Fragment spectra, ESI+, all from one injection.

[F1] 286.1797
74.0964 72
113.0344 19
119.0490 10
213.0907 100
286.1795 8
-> Likely formula C18H23NO2 ([M+H]+, ion C18H24NO2+). Estimated probability 0.94. Retention 312 s.
Annotated peaks: m/z 286.1795 C18H24NO2+ (precursor); m/z 213.0907 C14H13O2+ (loss of C4H11N); m/z 119.0490 C8H7O+; m/z 74.0964 C4H12N+

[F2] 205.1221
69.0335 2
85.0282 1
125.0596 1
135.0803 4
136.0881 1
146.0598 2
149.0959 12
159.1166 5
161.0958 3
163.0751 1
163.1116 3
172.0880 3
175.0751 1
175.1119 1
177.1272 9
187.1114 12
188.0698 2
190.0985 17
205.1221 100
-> The ion is C13H17O2+. Estimated probability 1.00. Retention 306 s.
Annotated peaks: m/z 205.1221 C13H17O2+ (precursor); m/z 190.0985 C12H14O2+•; m/z 187.1114 C13H15O+ (loss of H2O); m/z 177.1272 C12H17O+ (loss of CO); m/z 175.1119 C12H15O+ (loss of CH2O); m/z 175.0751 C11H11O2+ (loss of C2H6); m/z 172.0880 C12H12O+•; m/z 163.1116 C11H15O+ (loss of C2H2O); m/z 163.0751 C10H11O2+ (loss of C3H6); m/z 161.0958 C11H13O+ (loss of C2H4O); m/z 159.1166 C12H15+ (loss of CH2O2); m/z 149.0959 C10H13O+ (loss of C3H4O); m/z 135.0803 C9H11O+ (loss of C4H6O); m/z 125.0596 C7H9O2+ (loss of C6H8); m/z 85.0282 C4H5O2+; m/z 69.0335 C4H5O+

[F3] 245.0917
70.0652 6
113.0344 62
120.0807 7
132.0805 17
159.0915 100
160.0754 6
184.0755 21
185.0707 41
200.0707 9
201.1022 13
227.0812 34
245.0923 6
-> The ion is C13H13N2O3+. Estimated probability 0.96. Retention 314 s.
Annotated peaks: m/z 245.0923 C13H13N2O3+ (precursor); m/z 227.0812 C13H11N2O2+ (loss of H2O); m/z 201.1022 C12H13N2O+ (loss of CO2); m/z 200.0707 C12H10NO2+ (loss of CH3NO); m/z 185.0707 C11H9N2O+ (loss of C2H4O2); m/z 184.0755 C12H10NO+ (loss of CH3NO2); m/z 160.0754 C10H10NO+ (loss of C3H3NO2); m/z 159.0915 C10H11N2+ (loss of C3H2O3); m/z 132.0805 C9H10N+; m/z 120.0807 C8H10N+; m/z 113.0344 C4H5N2O2+; m/z 70.0652 C4H8N+

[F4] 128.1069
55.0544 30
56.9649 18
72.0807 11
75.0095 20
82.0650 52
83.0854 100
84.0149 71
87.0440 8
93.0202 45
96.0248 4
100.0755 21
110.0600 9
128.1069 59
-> The ion is C7H14NO+. Estimated probability 1.00. Retention 310 s.
Chance of each structure for C7H13NO [M+H]+: N-Cyclohexylformamide, O=CNC1CCCCC1 0.37; Cyclohexanecarboxamide, NC(=O)C1CCCCC1 0.06; not listed 0.57
Annotated peaks: m/z 128.1069 C7H14NO+ (precursor); m/z 100.0755 C5H10NO+ (loss of C2H4); m/z 83.0854 C6H11+ (loss of CH3NO); m/z 82.0650 C5H8N+ (loss of C2H6O); m/z 72.0807 C4H10N+ (loss of C3H4O); m/z 55.0544 C4H7+ (loss of C3H7NO)

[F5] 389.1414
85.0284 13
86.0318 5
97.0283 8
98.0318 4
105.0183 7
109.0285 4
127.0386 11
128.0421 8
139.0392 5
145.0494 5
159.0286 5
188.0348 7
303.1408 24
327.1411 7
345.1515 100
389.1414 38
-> Likely formula C15H26O10 ([M+Na]+, ion C15H26NaO10+). Likely class: Fatty Acyls. Estimated probability 0.97. Retention 306 s.
Annotated peaks: m/z 389.1414 C15H26NaO10+ (precursor); m/z 345.1515 C14H26NaO8+ (loss of CO2); m/z 327.1411 C14H24NaO7+ (loss of CH2O3); m/z 303.1408 C12H24NaO7+ (loss of C3H2O3); m/z 159.0286 C6H7O5+; m/z 145.0494 C6H9O4+; m/z 139.0392 C7H7O3+; m/z 127.0386 C6H7O3+; m/z 109.0285 C6H5O2+; m/z 105.0183 C3H5O4+; m/z 97.0283 C5H5O2+; m/z 85.0284 C4H5O2+

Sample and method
Source: Nicotiana benthamiana
Acquired on: Q Exactive
Genotype: transient expression of CYP719A26
Dataset: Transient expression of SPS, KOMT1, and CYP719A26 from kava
